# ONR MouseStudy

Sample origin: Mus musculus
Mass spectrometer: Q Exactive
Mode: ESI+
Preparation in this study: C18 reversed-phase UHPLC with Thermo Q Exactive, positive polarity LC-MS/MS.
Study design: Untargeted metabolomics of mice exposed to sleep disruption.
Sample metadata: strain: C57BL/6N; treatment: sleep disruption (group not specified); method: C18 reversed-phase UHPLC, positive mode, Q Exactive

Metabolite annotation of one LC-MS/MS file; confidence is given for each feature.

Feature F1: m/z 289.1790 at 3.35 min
strong (>30%): 123.0441 [C7H7O2+] 187.0755 [C12H11O2+] 225.1639 [C17H21+ (loss of CH2O2 + H2O)] 243.1379 [C16H19O2+ (loss of C2H6O)] 243.1743 [C17H23O+ (loss of CH2O2)] 289.1793 [precursor]
medium (5-30%): 81.0701 [C6H9+] 95.0856 [C7H11+] 121.0648 [C8H9O+] 135.0804 [C9H11O+] 135.1170 [C10H15+] 149.0599 [C9H9O2+] 161.0600 [C10H9O2+] 215.1791 [C16H23+ (loss of C2H2O3)] 244.1414 244.1779 255.1593 271.1688 [C18H23O2+ (loss of H2O)]
Composition C18H25O3+; not identified further.

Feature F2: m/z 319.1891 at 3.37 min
strong (>30%): 81.0702 [C6H9+] 93.0701 [C7H9+] 95.0856 [C7H11+] 107.0857 [C8H11+] 113.0961 [C7H13O+] 121.1012 [C9H13+] 133.1012 [C10H13+] 167.1066 [C10H15O2+] 255.1742 [C18H23O+ (loss of CH2O2 + H2O)] 273.1848 [C18H25O2+ (loss of CH2O2)] 301.1792 [C19H25O3+ (loss of H2O)] 319.1899 [precursor]
medium (5-30%): 119.0856 [C9H11+] 121.0284 [C7H5O2+] 131.0851 [C10H11+] 149.0960 [C10H13O+] 151.0755 [C9H11O2+] 229.1954 [C17H25+ (loss of C2H2O4)]
Ion formula probably C19H27O4+.

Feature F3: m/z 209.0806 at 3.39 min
strong (>30%): 84.9599 106.0414 [C7H6O+•] 121.0649 [C8H9O+ (loss of C3H4O3)] 149.0599 [C9H9O2+ (loss of C2H4O2)] 177.0548 [C10H9O3+ (loss of CH4O)]
medium (5-30%): 55.0184 [C3H3O+] 79.0545 [C6H7+] 91.0544 [C7H7+] 93.0336 [C6H5O+] 93.0700 [C7H9+] 95.0493 [C6H7O+] 103.0542 [C8H7+] 125.0598 [C7H9O2+ (loss of C4H4O2)] 150.0648 153.0910 [C9H13O2+ (loss of C2O2)] 168.0770 181.0859 [C10H13O3+ (loss of CO)] 209.0811 [precursor]
Composition C11H13O4+; not identified further.

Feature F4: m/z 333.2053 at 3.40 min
strong (>30%): 245.1898 [C17H25O+ (loss of C3H4O3)] 269.1897 [C19H25O+ (loss of CH2O2 + H2O)] 287.1994 [C19H27O2+ (loss of CH2O2)] 315.1951 [C20H27O3+ (loss of H2O)] 333.2055 [precursor]
medium (5-30%): 81.0701 [C6H9+] 95.0856 [C7H11+] 109.1012 [C8H13+] 121.0648 [C8H9O+] 211.1483 [C16H19+] 225.1638 [C17H21+] 227.1794 [C17H23+] 229.1588 [C16H21O+] 247.1691 [C16H23O2+ (loss of C4H6O2)] 251.1796 [C19H23+ (loss of CH6O4)] 270.1929 275.1638 [C17H23O3+ (loss of C3H6O)] 316.1985
Composition C20H29O4+; not identified further.

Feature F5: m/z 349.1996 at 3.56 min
strong (>30%): 349.1992 [precursor]
medium (5-30%): 285.1843 [C19H25O2+ (loss of CH2O2 + H2O)] 303.1948 [C19H27O3+ (loss of CH2O2)] 331.1899 [C20H27O4+ (loss of H2O)]
weak (<5%): 81.0700 [C6H9+] 95.0856 [C7H11+] 107.0857 [C8H11+] 109.1012 [C8H13+] 159.1170 [C12H15+] 215.1432 [C15H19O+] 239.1797 [C18H23+] 243.1744 [C17H23O+] 257.1900 [C18H25O+ (loss of C2H4O4)] 267.1741 [C19H23O+ (loss of CH6O4)] 269.1897 [C19H25O+ (loss of CH4O4)] 289.1794 [C18H25O3+ (loss of C2H4O2)] 302.1827 332.1924
Composition C20H29O5+; not identified further.

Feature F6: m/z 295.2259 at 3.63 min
strong (>30%): 69.0703 [C5H9+] 81.0701 [C6H9+] 93.0700 [C7H9+] 95.0856 [C7H11+] 107.0856 [C8H11+] 121.1012 [C9H13+] 173.1325 213.1639 [C16H21+ (loss of C2H10O3)] 231.1745 [C16H23O+ (loss of C2H8O2)] 259.1692 277.2155 [C18H29O2+ (loss of H2O)]
medium (5-30%): 67.0546 [C5H7+] 109.1012 [C8H13+] 133.1013 [C10H13+] 135.1167 [C10H15+] 147.1169 [C11H15+] 157.1015 [C12H13+] 277.1796
Composition C18H31O3+; not identified further.

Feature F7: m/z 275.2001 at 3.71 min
strong (>30%): 95.0856 [C7H11+] 121.1012 [C9H13+] 133.1012 [C10H13+] 229.1951 [C17H25+ (loss of CH2O2)] 275.2001 [precursor]
medium (5-30%): 81.0701 [C6H9+] 93.0700 [C7H9+] 105.0699 [C8H9+] 107.0856 [C8H11+] 109.1012 [C8H13+] 119.0856 [C9H11+] 145.1013 [C11H13+] 147.0806 [C10H11O+] 147.1169 [C11H15+] 159.1170 [C12H15+] 173.1325 [C13H17+] 229.1599 [C16H21O+ (loss of C2H6O)] 257.1901 [C18H25O+ (loss of H2O)]
Composition C18H27O2+; not identified further.

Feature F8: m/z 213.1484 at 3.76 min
strong (>30%): 67.0546 [C5H7+] 81.0700 [C6H9+] 93.0699 [C7H9+] 107.0855 [C8H11+] 149.1325 [C11H17+ (loss of CH2O2 + H2O)]
medium (5-30%): 69.0702 [C5H9+] 79.0544 [C6H7+] 83.0857 [C6H11+] 91.0543 [C7H7+] 95.0855 [C7H11+] 97.0648 [C6H9O+] 117.0699 [C9H9+ (loss of C3H12O3)] 121.1012 [C9H13+ (loss of C3H8O3)] 131.0855 [C10H11+ (loss of C2H10O3)] 133.1012 [C10H13+ (loss of C2H8O3)] 135.1168 [C10H15+ (loss of C2H6O3)] 159.1169 [C12H15+ (loss of 3 H2O)] 195.1379 [C12H19O2+ (loss of H2O)]
Composition C12H21O3+; not identified further.

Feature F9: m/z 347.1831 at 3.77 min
strong (>30%): 67.0546 [C5H7+] 81.0700 [C6H9+] 109.1012 [C8H13+] 149.1325 [C11H17+] 155.1066 [C9H15O2+] 173.1173 [C9H17O3+] 195.1379 [C12H19O2+] 257.1898 [C18H25O+ (loss of C2H2O4)] 277.2157
medium (5-30%): 83.0857 [C6H11+] 93.0699 [C7H9+] 95.0855 [C7H11+] 97.1012 [C7H13+] 125.0961 [C8H13O+] 135.1167 [C10H15+] 159.1169 [C12H15+] 189.1120 [C9H17O4+] 213.1483 [C12H21O3+]
Composition C20H27O5+; not identified further.

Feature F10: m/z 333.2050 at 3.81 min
strong (>30%): 269.1898 [C19H25O+ (loss of CH2O2 + H2O)] 287.1998 [C19H27O2+ (loss of CH2O2)] 315.1955 [C20H27O3+ (loss of H2O)] 333.2047 [precursor]
medium (5-30%): 81.0701 [C6H9+] 95.0856 [C7H11+] 107.0855 [C8H11+] 109.1012 [C8H13+] 121.1012 [C9H13+] 133.1012 [C10H13+] 137.0598 [C8H9O2+] 145.1012 [C11H13+] 147.1168 [C11H15+] 241.1950 [C18H25+ (loss of C2H4O4)] 251.1797 [C19H23+ (loss of CH6O4)] 270.1932 288.2034 297.1841 [C20H25O2+ (loss of 2 H2O)]
Composition C20H29O4+; not identified further. Likely class: Prenol lipids.

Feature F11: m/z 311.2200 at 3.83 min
strong (>30%): 57.0704 [C4H9+] 67.0546 [C5H7+] 69.0703 [C5H9+] 79.0544 [C6H7+] 81.0701 [C6H9+] 83.0857 [C6H11+] 93.0700 [C7H9+] 95.0856 [C7H11+] 97.1013 [C7H13+] 99.0806 [C6H11O+] 107.0856 [C8H11+] 109.1013 [C8H13+] 119.0856 [C9H11+] 121.1012 [C9H13+] 125.0961 [C8H13O+] 133.1012 [C10H13+] 275.2001 [C18H27O2+ (loss of 2 H2O)] 293.2104 [C18H29O3+ (loss of H2O)]
Composition C18H31O4+; not identified further.

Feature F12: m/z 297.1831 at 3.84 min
strong (>30%): 209.1326 [C16H17+ (loss of C4H8O2)] 251.1794 [C19H23+ (loss of CH2O2)] 297.1845 [precursor]
medium (5-30%): 67.0546 [C5H7+] 81.0701 [C6H9+] 93.0699 [C7H9+] 95.0855 [C7H11+] 107.0857 [C8H11+] 109.1011 [C8H13+] 111.0442 [C6H7O2+] 121.1013 [C9H13+] 131.0857 [C10H11+] 145.1013 [C11H13+] 173.1326 [C13H17+] 181.1013 [C14H13+] 195.1170 [C15H15+] 210.1359 252.1826
Composition C20H25O2+; not identified further.

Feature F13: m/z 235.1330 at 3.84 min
strong (>30%): 56.9653 83.0494 [C5H7O+] 91.0543 [C7H7+] 93.0700 [C7H9+] 95.0856 [C7H11+] 97.0648 [C6H9O+] 105.0700 [C8H9+] 107.0856 [C8H11+] 119.0856 [C9H11+] 121.1013 [C9H13+] 123.0804 [C8H11O+] 133.0649 [C9H9O+] 171.1168 [C13H15+ (loss of CH2O2 + H2O)] 189.1273 [C13H17O+ (loss of CH2O2)] 199.1121 [C14H15O+ (loss of 2 H2O)] 207.1378 [C13H19O2+ (loss of CO)] 217.1228 [C14H17O2+ (loss of H2O)] 235.1327 [precursor]
Composition C14H19O3+; not identified further.

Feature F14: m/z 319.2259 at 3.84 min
strong (>30%): 109.1012 [C8H13+] 203.1795 [C15H23+] 255.2106 [C19H27+ (loss of CH2O2 + H2O)] 273.2208 [C19H29O+ (loss of CH2O2)] 301.2150 [C20H29O2+ (loss of H2O)] 319.2265 [precursor]
medium (5-30%): 81.0701 [C6H9+] 95.0856 [C7H11+] 107.0856 [C8H11+] 121.1012 [C9H13+] 123.1168 [C9H15+] 133.1012 [C10H13+] 147.1168 [C11H15+] 151.1119 [C10H15O+] 193.1223 [C12H17O2+] 199.1482 [C15H19+] 274.2243 277.1794 [C17H25O3+ (loss of C3H6)]
Composition C20H31O3+; not identified further. Likely class: Prenol lipids.

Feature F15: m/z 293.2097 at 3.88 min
strong (>30%): 67.0546 [C5H7+] 69.0702 [C5H9+] 79.0545 [C6H7+] 81.0701 [C6H9+] 91.0543 [C7H7+] 93.0699 [C7H9+] 95.0856 [C7H11+] 105.0699 [C8H9+] 107.0856 [C8H11+] 109.1012 [C8H13+] 119.0855 [C9H11+] 121.1012 [C9H13+] 133.1012 [C10H13+] 137.0962 [C9H13O+] 151.1118 [C10H15O+] 275.2001 [C18H27O2+ (loss of H2O)] 293.2108 [precursor]
medium (5-30%): 131.0854 [C10H11+]
Composition C18H29O3+; not identified further.

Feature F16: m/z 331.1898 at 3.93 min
strong (>30%): 203.1066 [C13H15O2+] 297.1843 331.1902 [precursor]
medium (5-30%): 59.0496 [C3H7O+] 145.0648 [C10H9O+] 171.0806 [C12H11O+] 204.1102 215.1069 [C14H15O2+] 227.1432 [C16H19O+] 251.1793 [C19H23+ (loss of CH4O4)] 267.1741 [C19H23O+ (loss of CH2O2 + H2O)] 269.1897 [C19H25O+ (loss of CH2O3)] 285.1841 [C19H25O2+ (loss of CH2O2)] 313.1792 [C20H25O3+ (loss of H2O)] 315.1953
weak (<5%): 157.1013 [C12H13+] 159.0806 211.1481 [C16H19+]
Composition C20H27O4+; not identified further. Likely class: Prenol lipids.

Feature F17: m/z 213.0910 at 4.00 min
strong (>30%): 107.0491 [C7H7O+] 135.0440 [C8H7O2+ (loss of C6H6)] 213.0910 [precursor]
medium (5-30%): 91.0543 [C7H7+] 103.0542 [C8H7+] 121.0284 [C7H5O2+ (loss of C7H8)] 136.0474 167.0856 [C13H11+ (loss of CH2O2)]
weak (<5%): 79.0544 108.0524 109.0284 129.0699 143.0856 152.0619 165.0699 168.0891 177.0699 195.0803 [C14H11O+ (loss of H2O)]
Composition C14H13O2+; not identified further. Likely class: Stilbenes.

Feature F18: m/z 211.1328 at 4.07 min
strong (>30%): 81.0337 [C5H5O+] 83.0493 [C5H7O+] 83.0857 [C6H11+] 95.0492 [C6H7O+] 193.1223 [C12H17O2+ (loss of H2O)]
medium (5-30%): 55.0547 [C4H7+] 67.0546 [C5H7+] 79.0544 [C6H7+] 81.0700 [C6H9+] 91.0543 [C7H7+] 105.0699 [C8H9+] 111.0805 [C7H11O+] 119.0855 [C9H11+ (loss of C3H8O3)] 133.1011 [C10H13+ (loss of C2H6O3)] 147.1168 [C11H15+ (loss of CH2O2 + H2O)] 157.1013 [C12H13+ (loss of 3 H2O)] 175.1118 [C12H15O+ (loss of 2 H2O)] 211.1327 [precursor]
Composition C12H19O3+; not identified further.

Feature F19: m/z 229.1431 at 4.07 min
strong (>30%): 81.0337 [C5H5O+] 83.0857 [C6H11+] 95.0492 [C6H7O+] 193.1223 [C12H17O2+ (loss of 2 H2O)] 211.1329 [C12H19O3+ (loss of H2O)]
medium (5-30%): 67.0546 [C5H7+] 81.0701 [C6H9+] 83.0493 [C5H7O+] 91.0543 [C7H7+] 95.0856 [C7H11+] 109.1012 [C8H13+] 111.0805 [C7H11O+] 119.0856 [C9H11+] 147.1169 [C11H15+ (loss of CH6O4)] 157.1013 [C12H13+ (loss of H8O4)] 175.1119 [C12H15O+ (loss of 3 H2O)] 194.1257 212.1365
Composition C12H21O4+; not identified further.

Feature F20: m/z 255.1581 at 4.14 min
strong (>30%): 195.1380 [C12H19O2+ (loss of C2H4O2)]
medium (5-30%): 57.0704 [C4H9+] 95.0855 [C7H11+] 109.1012 [C8H13+] 137.0961 [C9H13O+] 139.0753 [C8H11O2+] 149.1326 [C11H17+] 151.1483 [C11H19+] 167.1432 [C11H19O+ (loss of C3H4O3)] 196.1414 255.1567 [precursor]
weak (<5%): 107.0856 125.0960 [C8H13O+] 135.0805 189.0854 191.1431 193.1586 [C13H21O+ (loss of CH2O3)] 203.0828
Composition C14H23O4+; not identified further.
